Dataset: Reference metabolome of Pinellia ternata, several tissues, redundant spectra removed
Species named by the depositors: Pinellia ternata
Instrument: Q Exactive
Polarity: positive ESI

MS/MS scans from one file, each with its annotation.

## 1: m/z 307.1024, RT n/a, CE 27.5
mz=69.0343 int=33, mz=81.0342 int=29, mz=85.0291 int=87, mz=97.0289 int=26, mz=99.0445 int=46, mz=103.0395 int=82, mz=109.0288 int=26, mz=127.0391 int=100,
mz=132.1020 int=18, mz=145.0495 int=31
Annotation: Formula C12H18O9 ([M+H]+), rings plus double bonds: 4. No structure assigned.
Peaks: 69.0343 C4H5O+; 81.0342 C5H5O+; 85.0291 C4H5O2+; 97.0289 C5H5O2+; 99.0445 C5H7O2+; 103.0395 C4H7O3+; 109.0288 C6H5O2+ (loss of C6H14O7); 127.0391 C6H7O3+ (loss of C6H12O6); 145.0495 C6H9O4+ (loss of C6H10O5)

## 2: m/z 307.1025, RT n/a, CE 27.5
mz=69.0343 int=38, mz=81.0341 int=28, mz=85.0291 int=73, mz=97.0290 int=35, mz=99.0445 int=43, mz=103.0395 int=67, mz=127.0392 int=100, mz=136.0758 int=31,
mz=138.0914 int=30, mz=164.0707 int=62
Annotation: Composition C12H19O9+; not identified further. Estimated probability 1.00.
Candidates, with the chance of each: CC(O)(CC(=O)O)CC(=O)OCC1OC(O)C(O)C(O)C1O as [M+H-H2O]+ (0.30); OCC1=CC(O)C(O)C(OC2C(CO)OC(O)C(O)C2O)O1 as [M+H-H2O]+ (0.04); CC(=O)OCC1OC(OC2COC(=O)C2)C(O)C(O)C1O as [M+H]+ (in silico) (0.04); something else (0.62)
Peaks: 69.0343 C4H5O+; 81.0341 C5H5O+; 85.0291 C4H5O2+; 97.0290 C5H5O2+; 99.0445 C5H7O2+; 103.0395 C4H7O3+; 127.0392 C6H7O3+ (loss of C6H12O6)

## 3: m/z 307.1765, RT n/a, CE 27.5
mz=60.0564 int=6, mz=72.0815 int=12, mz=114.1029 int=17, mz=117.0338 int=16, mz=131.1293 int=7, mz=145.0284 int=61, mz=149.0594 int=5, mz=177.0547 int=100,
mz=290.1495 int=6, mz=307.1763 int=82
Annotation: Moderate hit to Feruloyl agmatine, COc1cc(C=CC(=O)NCCCCN=C(N)N)ccc1O; C15H22N4O3 as [M+H]+. The formula is firmer than the structure.
Peaks: 72.0815 C4H10N+; 114.1029 C5H12N3+ (loss of C10H11NO3); 131.1293 C5H15N4+ (loss of C10H8O3); 145.0284 C9H5O2+ (loss of C6H18N4O); 177.0547 C10H9O3+ (loss of C5H14N4); 307.1763 precursor

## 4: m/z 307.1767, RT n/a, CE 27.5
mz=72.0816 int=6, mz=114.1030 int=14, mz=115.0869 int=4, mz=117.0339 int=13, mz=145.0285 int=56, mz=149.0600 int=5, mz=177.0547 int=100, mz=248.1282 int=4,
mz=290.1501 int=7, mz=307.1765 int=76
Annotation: Feruloyl agmatine, C15H22N4O3, [M+H]+, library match (level 2). SMILES COc1cc(C=CC(=O)NCCCCN=C(N)N)ccc1O.
Peaks: 72.0816 C4H10N+; 114.1030 C5H12N3+ (loss of C10H11NO3); 145.0285 C9H5O2+ (loss of C6H18N4O); 177.0547 C10H9O3+ feruloyl acylium; 307.1765 precursor

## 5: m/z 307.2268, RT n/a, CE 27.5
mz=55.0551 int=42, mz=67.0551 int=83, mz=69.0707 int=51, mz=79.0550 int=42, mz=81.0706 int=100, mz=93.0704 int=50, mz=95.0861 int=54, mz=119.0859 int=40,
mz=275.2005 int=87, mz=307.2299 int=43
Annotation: Composition C19H31O3+; not identified further. Estimated probability 1.00.
Candidates for C19H30O3 [M+H]+, with the chance of each: CCC=CCC1C(=O)C=CC1CCCCCCCC(=O)OC (0.10); something else (0.90)
Peaks: 55.0551 C4H7+; 67.0551 C5H7+; 69.0707 C5H9+; 79.0550 C6H7+; 81.0706 C6H9+; 93.0704 C7H9+; 95.0861 C7H11+; 119.0859 C9H11+ (loss of C10H20O3); 275.2005 C18H27O2+ (loss of CH4O); 307.2299 precursor

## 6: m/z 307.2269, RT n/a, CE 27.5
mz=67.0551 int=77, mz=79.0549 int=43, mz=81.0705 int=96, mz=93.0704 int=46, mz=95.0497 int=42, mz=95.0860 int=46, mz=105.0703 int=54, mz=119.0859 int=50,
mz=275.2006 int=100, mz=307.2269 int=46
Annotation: Composition C19H31O3+; not identified further. Estimated probability 1.00.
Candidates for C19H30O3 [M+H]+, with the chance of each: CCC=CCC1C(=O)C=CC1CCCCCCCC(=O)OC (0.10); something else (0.90)
Peaks: 67.0551 C5H7+; 79.0549 C6H7+; 81.0705 C6H9+; 93.0704 C7H9+; 95.0497 C6H7O+; 95.0860 C7H11+; 105.0703 C8H9+; 119.0859 C9H11+ (loss of C10H20O3); 275.2006 C18H27O2+ (loss of CH4O); 307.2269 precursor

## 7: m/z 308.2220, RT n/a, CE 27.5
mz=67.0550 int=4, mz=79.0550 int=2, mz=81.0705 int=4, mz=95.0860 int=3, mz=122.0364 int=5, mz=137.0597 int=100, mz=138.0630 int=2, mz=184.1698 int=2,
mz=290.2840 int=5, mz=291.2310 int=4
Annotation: Neutral formula C18H29NO3 ([M+H]+); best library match Dihydrocapsaicin, SMILES COc1cc(CNC(=O)CCCCCCC(C)C)ccc1O. Could also be n-vanillyldecanamide (CCCCCCCCCC(=O)NCc1ccc(O)c(OC)c1).
Peaks: 81.0705 C6H9+; 95.0860 C7H11+; 137.0597 C8H9O2+ (loss of C10H21NO); 184.1698 C11H22NO+ (loss of C7H8O2)

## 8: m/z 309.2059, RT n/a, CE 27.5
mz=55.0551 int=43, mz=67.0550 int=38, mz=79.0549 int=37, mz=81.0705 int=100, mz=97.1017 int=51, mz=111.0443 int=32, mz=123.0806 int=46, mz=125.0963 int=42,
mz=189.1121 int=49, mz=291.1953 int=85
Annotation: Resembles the [M+H-H2O]+ spectrum of FA 18:3;O2 (m/z 293.2111); the precursor differs by +O. That gives C18H29O4+. Treat the relationship as a lead only.
Peaks: 55.0551 C4H7+; 67.0550 C5H7+; 79.0549 C6H7+; 81.0705 C6H9+; 97.1017 C7H13+; 111.0443 C6H7O2+ (loss of C12H22O2); 123.0806 C8H11O+ (loss of C10H18O3); 125.0963 C8H13O+ (loss of C10H16O3); 291.1953 C18H27O3+ (loss of H2O)

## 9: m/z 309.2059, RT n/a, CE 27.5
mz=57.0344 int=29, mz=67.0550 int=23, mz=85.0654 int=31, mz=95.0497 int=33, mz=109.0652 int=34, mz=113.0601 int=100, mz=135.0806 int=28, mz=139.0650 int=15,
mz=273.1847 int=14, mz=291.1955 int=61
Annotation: Composition C18H29O4+; not identified further. Estimated probability 0.97.
Peaks: 57.0344 C3H5O+; 67.0550 C5H7+; 85.0654 C5H9O+; 95.0497 C6H7O+; 109.0652 C7H9O+; 113.0601 C6H9O2+ (loss of C12H20O2); 135.0806 C9H11O+ (loss of C9H18O3); 273.1847 C18H25O2+ (loss of 2 H2O); 291.1955 C18H27O3+ (loss of H2O)

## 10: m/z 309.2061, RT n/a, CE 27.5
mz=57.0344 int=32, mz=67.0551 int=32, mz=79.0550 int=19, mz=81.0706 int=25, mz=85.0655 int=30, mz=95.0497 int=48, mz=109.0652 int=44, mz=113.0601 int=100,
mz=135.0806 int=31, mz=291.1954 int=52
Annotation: Composition C18H29O4+; not identified further. Estimated probability 0.97.
Candidates for C18H28O4 [M+H]+, with the chance of each: 9-L1-PhytoP (LMFA02030005), CCC1=C(C=CC(O)CCCCCCCC(=O)O)CCC1=O (0.11); something else (0.89)
Peaks: 57.0344 C3H5O+; 67.0551 C5H7+; 79.0550 C6H7+; 81.0706 C6H9+; 85.0655 C5H9O+; 95.0497 C6H7O+; 109.0652 C7H9O+; 113.0601 C6H9O2+ (loss of C12H20O2); 135.0806 C9H11O+ (loss of C9H18O3); 291.1954 C18H27O3+ (loss of H2O)

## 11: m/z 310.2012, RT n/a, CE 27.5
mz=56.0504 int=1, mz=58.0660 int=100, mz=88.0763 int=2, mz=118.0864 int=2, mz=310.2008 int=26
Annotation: Composition C17H28NO4+; not identified further. Estimated probability 0.99.
Candidates for C17H27NO4 [M+H]+, with the chance of each: CC1=CCCC2(C)OC2C2OC(=O)C(CN(C)C)C2C(O)C1 (0.13); CC1=CC(O)C2C(C=C(C)C(O)CC1)OC(=O)C2CN(C)C (0.07); something else (0.80)
Peaks: 58.0660 C3H8N+; 310.2008 precursor

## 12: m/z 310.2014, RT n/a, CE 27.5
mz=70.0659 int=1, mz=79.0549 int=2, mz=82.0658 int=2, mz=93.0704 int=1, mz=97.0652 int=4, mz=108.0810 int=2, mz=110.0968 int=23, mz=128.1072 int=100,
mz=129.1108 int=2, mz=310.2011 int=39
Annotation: Ion C17H28NO4+, likely [M+H]+ of C17H27NO4; structure open. Estimated probability 0.78.
Peaks: 110.0968 C7H12N+; 128.1072 C7H14NO+ (loss of C10H14O3); 310.2011 precursor

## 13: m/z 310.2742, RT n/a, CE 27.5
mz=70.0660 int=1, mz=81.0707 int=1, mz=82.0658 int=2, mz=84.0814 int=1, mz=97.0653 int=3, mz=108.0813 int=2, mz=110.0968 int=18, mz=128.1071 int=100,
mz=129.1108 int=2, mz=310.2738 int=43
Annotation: Composition C19H36NO2+; not identified further. Estimated probability 0.99.
Peaks: 110.0968 C7H12N+; 128.1071 C7H14NO+ (loss of C12H22O); 310.2738 precursor

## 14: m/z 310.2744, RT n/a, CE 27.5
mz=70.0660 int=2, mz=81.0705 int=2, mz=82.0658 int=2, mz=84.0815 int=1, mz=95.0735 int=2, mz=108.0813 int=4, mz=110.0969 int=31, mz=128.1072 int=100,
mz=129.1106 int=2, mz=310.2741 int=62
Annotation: Composition C19H36NO2+; not identified further. Estimated probability 0.99.
Peaks: 110.0969 C7H12N+; 128.1072 C7H14NO+ (loss of C12H22O); 310.2741 precursor

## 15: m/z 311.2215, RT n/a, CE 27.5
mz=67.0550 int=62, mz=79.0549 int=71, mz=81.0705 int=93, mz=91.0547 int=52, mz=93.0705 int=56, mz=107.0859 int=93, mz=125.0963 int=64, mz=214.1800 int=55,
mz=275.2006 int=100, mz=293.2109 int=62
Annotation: Composition C18H31O4+; not identified further. Estimated probability 1.00.
Peaks: 67.0550 C5H7+; 79.0549 C6H7+; 81.0705 C6H9+; 91.0547 C7H7+; 93.0705 C7H9+; 107.0859 C8H11+; 125.0963 C8H13O+ (loss of C10H18O3); 275.2006 C18H27O2+ (loss of 2 H2O); 293.2109 C18H29O3+ (loss of H2O)

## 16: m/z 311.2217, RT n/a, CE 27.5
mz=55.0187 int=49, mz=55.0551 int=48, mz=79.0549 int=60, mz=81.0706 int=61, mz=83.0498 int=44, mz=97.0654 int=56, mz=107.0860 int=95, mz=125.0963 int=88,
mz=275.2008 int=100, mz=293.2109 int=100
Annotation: Composition C18H31O4+; not identified further. Estimated probability 1.00.
Peaks: 55.0187 C3H3O+; 55.0551 C4H7+; 79.0549 C6H7+; 81.0706 C6H9+; 83.0498 C5H7O+; 97.0654 C6H9O+; 107.0860 C8H11+; 125.0963 C8H13O+ (loss of C10H18O3); 275.2008 C18H27O2+ (loss of 2 H2O); 293.2109 C18H29O3+ (loss of H2O)

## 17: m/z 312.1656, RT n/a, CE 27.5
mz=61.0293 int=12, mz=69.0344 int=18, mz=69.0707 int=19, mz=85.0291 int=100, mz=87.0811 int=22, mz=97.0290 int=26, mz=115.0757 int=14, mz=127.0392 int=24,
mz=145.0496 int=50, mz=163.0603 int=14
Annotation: Ion C12H26NO8+, likely [M+NH4]+ of C12H22O8; structure open. Estimated probability 0.95.
Peaks: 61.0293 C2H5O2+; 69.0344 C4H5O+; 69.0707 C5H9+; 85.0291 C4H5O2+; 87.0811 C5H11O+; 97.0290 C5H5O2+; 115.0757 C6H11O2+ (loss of C6H15NO6); 127.0392 C6H7O3+ (loss of C6H19NO5); 145.0496 C6H9O4+ (loss of C6H17NO4); 163.0603 C6H11O5+ (loss of C6H15NO3)

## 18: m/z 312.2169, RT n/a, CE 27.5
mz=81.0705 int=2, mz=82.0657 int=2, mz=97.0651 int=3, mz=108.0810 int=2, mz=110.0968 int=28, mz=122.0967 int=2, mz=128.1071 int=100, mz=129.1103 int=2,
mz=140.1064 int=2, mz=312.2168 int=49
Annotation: Composition C17H30NO4+; not identified further. Estimated probability 0.95.
Candidates for C17H29NO4 [M+H]+, with the chance of each: 10-(1-azabicyclo[2.2.2]octan-3-yloxy)-10-oxodecanoic acid, O=C(O)CCCCCCCCC(=O)OC1CN2CCC1CC2 (0.10); something else (0.90)
Peaks: 110.0968 C7H12N+; 128.1071 C7H14NO+ (loss of C10H16O3); 312.2168 precursor

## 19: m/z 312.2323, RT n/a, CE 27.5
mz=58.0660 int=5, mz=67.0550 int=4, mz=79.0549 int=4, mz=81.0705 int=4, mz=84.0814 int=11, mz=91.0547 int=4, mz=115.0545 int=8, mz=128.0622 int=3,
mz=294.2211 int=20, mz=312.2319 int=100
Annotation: Composition C21H30NO+; not identified further. Estimated probability 1.00.
Peaks: 58.0660 C3H8N+; 67.0550 C5H7+; 79.0549 C6H7+; 81.0705 C6H9+; 84.0814 C5H10N+; 91.0547 C7H7+; 115.0545 C9H7+ (loss of C12H23NO); 128.0622 C10H8+•; 294.2211 C21H28N+ (loss of H2O); 312.2319 precursor

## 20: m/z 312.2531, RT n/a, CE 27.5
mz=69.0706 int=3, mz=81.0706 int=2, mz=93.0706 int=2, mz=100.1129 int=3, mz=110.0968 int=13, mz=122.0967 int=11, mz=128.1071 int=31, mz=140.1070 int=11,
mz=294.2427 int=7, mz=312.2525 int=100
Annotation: Composition C18H34NO3+; not identified further. Estimated probability 0.99.
Peaks: 69.0706 C5H9+; 81.0706 C6H9+; 93.0706 C7H9+; 100.1129 C6H14N+; 110.0968 C7H12N+; 122.0967 C8H12N+ (loss of C10H22O3); 128.1071 C7H14NO+ (loss of C11H20O2); 140.1070 C8H14NO+ (loss of C10H20O2); 294.2427 C18H32NO2+ (loss of H2O); 312.2525 precursor

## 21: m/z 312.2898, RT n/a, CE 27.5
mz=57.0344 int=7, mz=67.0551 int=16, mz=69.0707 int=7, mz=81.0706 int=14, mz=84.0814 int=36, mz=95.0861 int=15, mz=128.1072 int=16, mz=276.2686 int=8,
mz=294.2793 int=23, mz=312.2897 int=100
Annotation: Ion C19H38NO2+, likely [M+H]+ of C19H37NO2; structure open. Estimated probability 0.92.
Peaks: 57.0344 C3H5O+; 67.0551 C5H7+; 69.0707 C5H9+; 81.0706 C6H9+; 84.0814 C5H10N+; 95.0861 C7H11+; 128.1072 C7H14NO+ (loss of C12H24O); 276.2686 C19H34N+ (loss of 2 H2O); 294.2793 C19H36NO+ (loss of H2O); 312.2897 precursor

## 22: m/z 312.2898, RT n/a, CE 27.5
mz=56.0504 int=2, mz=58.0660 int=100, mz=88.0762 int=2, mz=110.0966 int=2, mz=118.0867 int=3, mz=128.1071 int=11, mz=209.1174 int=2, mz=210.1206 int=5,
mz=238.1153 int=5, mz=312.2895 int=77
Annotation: Composition C19H38NO2+; not identified further. Estimated probability 0.94.
Peaks: 58.0660 C3H8N+; 128.1071 C7H14NO+ (loss of C12H24O); 312.2895 precursor

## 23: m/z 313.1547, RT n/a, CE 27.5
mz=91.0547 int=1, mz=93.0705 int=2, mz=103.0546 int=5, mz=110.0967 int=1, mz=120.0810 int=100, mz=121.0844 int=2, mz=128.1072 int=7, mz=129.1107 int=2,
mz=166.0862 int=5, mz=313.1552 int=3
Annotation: [M+H]+ of C18H20N2O3: Phe-Phe, NC(Cc1ccccc1)C(=O)NC(Cc1ccccc1)C(=O)O, or an isomer much like it. Class: Carboxylic acids and derivatives. Estimated probability 0.96.
Candidates for C18H20N2O3 [M+H]+, with the chance of each: Phe-Phe, NC(Cc1ccccc1)C(=O)NC(Cc1ccccc1)C(=O)O (0.96); something else (0.04)
Peaks: 103.0546 C8H7+; 120.0810 C8H10N+ (loss of C10H11NO3); 128.1072 C7H14NO+ (loss of C11H7NO2); 166.0862 C9H12NO2+ (loss of C9H9NO); 313.1552 precursor

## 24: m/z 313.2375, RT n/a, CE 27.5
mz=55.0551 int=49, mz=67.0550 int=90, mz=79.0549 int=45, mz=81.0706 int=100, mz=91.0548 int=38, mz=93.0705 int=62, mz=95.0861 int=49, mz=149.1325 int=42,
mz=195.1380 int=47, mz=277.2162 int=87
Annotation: Composition C18H33O4+; not identified further. Estimated probability 1.00.
Peaks: 55.0551 C4H7+; 67.0550 C5H7+; 79.0549 C6H7+; 81.0706 C6H9+; 91.0548 C7H7+; 93.0705 C7H9+; 95.0861 C7H11+; 149.1325 C11H17+ (loss of C7H16O4); 195.1380 C12H19O2+ (loss of C6H14O2); 277.2162 C18H29O2+ (loss of 2 H2O)

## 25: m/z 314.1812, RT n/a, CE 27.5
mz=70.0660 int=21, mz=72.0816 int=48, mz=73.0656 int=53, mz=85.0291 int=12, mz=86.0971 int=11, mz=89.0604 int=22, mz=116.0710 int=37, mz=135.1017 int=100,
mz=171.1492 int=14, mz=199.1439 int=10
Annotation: Composition C12H28NO8+; not identified further. Class: Organooxygen compounds. Estimated probability 1.00.
Peaks: 73.0656 C4H9O+; 85.0291 C4H5O2+; 89.0604 C4H9O2+; 135.1017 C6H15O3+ (loss of C6H13NO5)

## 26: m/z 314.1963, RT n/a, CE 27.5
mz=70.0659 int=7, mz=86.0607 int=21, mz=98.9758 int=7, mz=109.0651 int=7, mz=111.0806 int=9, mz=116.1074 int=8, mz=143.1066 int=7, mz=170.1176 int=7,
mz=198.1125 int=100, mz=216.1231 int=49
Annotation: Composition C16H28NO5+; not identified further. Estimated probability 0.99.
Peaks: 70.0659 C4H8N+; 86.0607 C4H8NO+; 109.0651 C7H9O+; 111.0806 C7H11O+; 116.1074 C6H14NO+ (loss of C10H14O4); 143.1066 C8H15O2+ (loss of C8H13NO3); 170.1176 C9H16NO2+ (loss of C7H12O3); 198.1125 C10H16NO3+ (loss of C6H12O2); 216.1231 C10H18NO4+ (loss of C6H10O)

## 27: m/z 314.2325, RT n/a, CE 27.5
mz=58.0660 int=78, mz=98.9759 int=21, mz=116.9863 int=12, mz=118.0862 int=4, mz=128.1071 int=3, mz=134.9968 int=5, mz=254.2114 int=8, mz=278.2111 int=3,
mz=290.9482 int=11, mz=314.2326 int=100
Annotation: Composition C17H32NO4+; not identified further. Estimated probability 0.94.
Peaks: 58.0660 C3H8N+; 118.0862 C5H12NO2+ (loss of C12H20O2); 128.1071 C7H14NO+ (loss of C10H18O3); 254.2114 C15H28NO2+ (loss of C2H4O2); 278.2111 C17H28NO2+ (loss of 2 H2O); 314.2326 precursor

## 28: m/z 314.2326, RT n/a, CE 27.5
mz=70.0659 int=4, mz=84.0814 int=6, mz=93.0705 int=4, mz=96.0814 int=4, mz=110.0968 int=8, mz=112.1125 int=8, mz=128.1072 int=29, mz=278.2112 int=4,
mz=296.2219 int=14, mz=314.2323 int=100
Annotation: Composition C17H32NO4+; not identified further. Estimated probability 1.00.
Peaks: 70.0659 C4H8N+; 84.0814 C5H10N+; 93.0705 C7H9+; 96.0814 C6H10N+; 110.0968 C7H12N+; 112.1125 C7H14N+; 128.1072 C7H14NO+ (loss of C10H18O3); 278.2112 C17H28NO2+ (loss of 2 H2O); 296.2219 C17H30NO3+ (loss of H2O); 314.2323 precursor

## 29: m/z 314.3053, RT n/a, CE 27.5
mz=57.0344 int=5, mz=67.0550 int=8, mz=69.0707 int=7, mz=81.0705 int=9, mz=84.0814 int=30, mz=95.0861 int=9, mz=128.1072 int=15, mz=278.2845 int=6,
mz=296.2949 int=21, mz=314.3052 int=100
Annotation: Composition C19H40NO2+; not identified further. Estimated probability 0.99.
Peaks: 57.0344 C3H5O+; 67.0550 C5H7+; 69.0707 C5H9+; 81.0705 C6H9+; 84.0814 C5H10N+; 95.0861 C7H11+; 128.1072 C7H14NO+ (loss of C12H26O); 278.2845 C19H36N+ (loss of 2 H2O); 296.2949 C19H38NO+ (loss of H2O); 314.3052 precursor

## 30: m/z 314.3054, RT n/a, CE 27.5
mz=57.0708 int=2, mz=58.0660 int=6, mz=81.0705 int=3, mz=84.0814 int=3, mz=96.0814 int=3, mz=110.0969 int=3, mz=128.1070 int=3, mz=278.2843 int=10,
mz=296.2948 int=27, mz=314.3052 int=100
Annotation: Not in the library, but it fragments like SPB 17:1;O2 offset by +28.0313 = +C2H4. Formula C19H39NO2, [M+H]+. The scaffold is a hypothesis.
Peaks: 57.0708 C4H9+; 81.0705 C6H9+; 84.0814 C5H10N+; 96.0814 C6H10N+; 110.0969 C7H12N+; 128.1070 C7H14NO+ (loss of C12H26O); 278.2843 C19H36N+ (loss of 2 H2O); 296.2948 C19H38NO+ (loss of H2O); 314.3052 precursor

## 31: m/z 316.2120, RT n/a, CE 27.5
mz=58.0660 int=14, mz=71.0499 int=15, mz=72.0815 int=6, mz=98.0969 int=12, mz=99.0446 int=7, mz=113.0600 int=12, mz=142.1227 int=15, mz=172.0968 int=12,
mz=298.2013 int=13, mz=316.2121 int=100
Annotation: Composition C16H30NO5+; not identified further. Estimated probability 0.92.
Peaks: 58.0660 C3H8N+; 71.0499 C4H7O+; 72.0815 C4H10N+; 98.0969 C6H12N+; 99.0446 C5H7O2+; 113.0600 C6H9O2+; 142.1227 C8H16NO+ (loss of C8H14O4); 172.0968 C8H14NO3+ (loss of C8H16O2); 298.2013 C16H28NO4+ (loss of H2O); 316.2121 precursor

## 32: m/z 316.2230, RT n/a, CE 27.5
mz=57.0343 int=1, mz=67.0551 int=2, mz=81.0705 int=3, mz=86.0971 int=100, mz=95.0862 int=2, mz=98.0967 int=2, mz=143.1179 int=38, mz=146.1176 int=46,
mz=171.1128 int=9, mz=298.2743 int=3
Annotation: Ion C15H30N3O4+, likely [M+H]+ of C15H29N3O4; structure open. Estimated probability 0.98.
Peaks: 86.0971 C5H12N+; 143.1179 C7H15N2O+ (loss of C8H15NO3); 146.1176 C7H16NO2+ (loss of C8H14N2O2); 171.1128 C8H15N2O2+ (loss of C7H15NO2)

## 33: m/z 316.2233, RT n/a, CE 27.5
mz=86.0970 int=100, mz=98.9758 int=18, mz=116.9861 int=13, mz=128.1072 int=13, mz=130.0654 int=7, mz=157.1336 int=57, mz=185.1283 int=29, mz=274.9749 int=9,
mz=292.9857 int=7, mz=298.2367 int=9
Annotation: Ion C15H30N3O4+, likely [M+H]+ of C15H29N3O4; structure open. Estimated probability 0.92.
Candidates for C15H29N3O4 [M+H]+, with the chance of each: Ala-Ile-Ile, CCC(C)C(NC(=O)C(NC(=O)C(C)N)C(C)CC)C(=O)O (0.08); Ala-Ile-Leu, CCC(C)C(NC(=O)C(C)N)C(=O)NC(CC(C)C)C(=O)O (0.06); Ala-Leu-Ile, CCC(C)C(NC(=O)C(CC(C)C)NC(=O)C(C)N)C(=O)O (0.05); Ala-Leu-Leu, CC(C)CC(NC(=O)C(CC(C)C)NC(=O)C(C)N)C(=O)O (0.03); something else (0.78)
Peaks: 86.0970 C5H12N+; 128.1072 C7H14NO+ (loss of C8H16N2O3); 130.0654 C9H8N+ (loss of C6H22N2O4); 157.1336 C8H17N2O+ (loss of C7H13NO3); 185.1283 C9H17N2O2+ (loss of C6H13NO2)

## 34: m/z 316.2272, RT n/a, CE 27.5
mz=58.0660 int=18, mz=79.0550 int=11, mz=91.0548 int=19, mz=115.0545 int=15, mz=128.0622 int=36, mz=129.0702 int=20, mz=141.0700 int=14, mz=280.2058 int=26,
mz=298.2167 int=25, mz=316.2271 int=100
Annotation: Ion C20H30NO2+, likely [M+H]+ of C20H29NO2; structure open. Estimated probability 0.87.
Peaks: 58.0660 C3H8N+; 79.0550 C6H7+; 91.0548 C7H7+; 115.0545 C9H7+; 128.0622 C10H8+•; 129.0702 C10H9+ (loss of C10H21NO2); 141.0700 C11H9+ (loss of C9H21NO2); 280.2058 C20H26N+ (loss of 2 H2O); 298.2167 C20H28NO+ (loss of H2O); 316.2271 precursor

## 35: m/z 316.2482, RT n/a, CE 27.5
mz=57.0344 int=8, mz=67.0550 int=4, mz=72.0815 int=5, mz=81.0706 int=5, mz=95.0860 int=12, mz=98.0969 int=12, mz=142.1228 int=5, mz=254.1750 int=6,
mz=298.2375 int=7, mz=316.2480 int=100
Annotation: Composition C17H34NO4+; not identified further. Estimated probability 0.94.
Peaks: 57.0344 C3H5O+; 67.0550 C5H7+; 81.0706 C6H9+; 95.0860 C7H11+; 254.1750 C14H24NO3+ (loss of C3H10O); 298.2375 C17H32NO3+ (loss of H2O); 316.2480 precursor

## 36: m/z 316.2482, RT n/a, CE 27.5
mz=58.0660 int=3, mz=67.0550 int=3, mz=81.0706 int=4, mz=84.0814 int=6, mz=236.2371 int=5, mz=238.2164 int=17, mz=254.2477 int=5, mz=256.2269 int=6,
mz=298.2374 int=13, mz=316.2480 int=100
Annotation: Composition C17H34NO4+; not identified further. Estimated probability 1.00.
Peaks: 58.0660 C3H8N+; 67.0550 C5H7+; 81.0706 C6H9+; 84.0814 C5H10N+; 236.2371 C16H30N+ (loss of CH4O4); 238.2164 C15H28NO+ (loss of C2H6O3); 254.2477 C16H32NO+ (loss of CH2O3); 256.2269 C15H30NO2+ (loss of C2H4O2); 298.2374 C17H32NO3+ (loss of H2O); 316.2480 precursor

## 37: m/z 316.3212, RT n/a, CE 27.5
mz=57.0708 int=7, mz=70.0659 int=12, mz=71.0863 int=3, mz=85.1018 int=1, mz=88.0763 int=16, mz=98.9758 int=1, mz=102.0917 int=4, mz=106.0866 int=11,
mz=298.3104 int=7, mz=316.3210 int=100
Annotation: Composition C19H42NO2+; not identified further. Estimated probability 1.00.
Peaks: 57.0708 C4H9+; 71.0863 C5H11+; 85.1018 C6H13+; 298.3104 C19H40NO+ (loss of H2O); 316.3210 precursor

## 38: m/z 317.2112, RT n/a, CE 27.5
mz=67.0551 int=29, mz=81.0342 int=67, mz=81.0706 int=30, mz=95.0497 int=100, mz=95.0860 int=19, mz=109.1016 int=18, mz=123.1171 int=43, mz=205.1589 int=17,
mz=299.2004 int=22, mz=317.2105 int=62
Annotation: Ion C20H29O3+, likely [M+H]+ of C20H28O3; structure open. Estimated probability 0.93.
Peaks: 67.0551 C5H7+; 81.0342 C5H5O+; 81.0706 C6H9+; 95.0497 C6H7O+; 95.0860 C7H11+; 109.1016 C8H13+; 123.1171 C9H15+ (loss of C11H14O3); 205.1589 C14H21O+ (loss of C6H8O2); 299.2004 C20H27O2+ (loss of H2O); 317.2105 precursor
